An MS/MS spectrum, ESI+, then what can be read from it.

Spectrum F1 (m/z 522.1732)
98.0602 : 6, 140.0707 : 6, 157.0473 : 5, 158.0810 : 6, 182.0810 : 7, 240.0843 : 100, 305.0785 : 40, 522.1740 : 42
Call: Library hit: COCC1OC(OC2OC(=O)C(C(O)c3ccccc3)=C2c2ccccc2)C(NC(C)=O)C(O)C1O; C26H29NO9; [M+Na]+. Stereochemistry is not determined. RT = 247 s.
Assigned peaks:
- 98.0602 C5H8NO+
- 140.0707 C7H10NO2+
- 157.0473 C5H10NaO4+
- 158.0810 C7H12NO3+
- 182.0810 C9H12NO3+
- 240.0843 C9H15NNaO5+
- 305.0785 C17H14NaO4+
- 522.1740 C26H29NNaO9+ precursor

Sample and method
MS platform: Q Exactive
Preparation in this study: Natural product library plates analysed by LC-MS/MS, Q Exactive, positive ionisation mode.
Sample metadata: material: natural product library plate; method: Q Exactive, positive mode
Data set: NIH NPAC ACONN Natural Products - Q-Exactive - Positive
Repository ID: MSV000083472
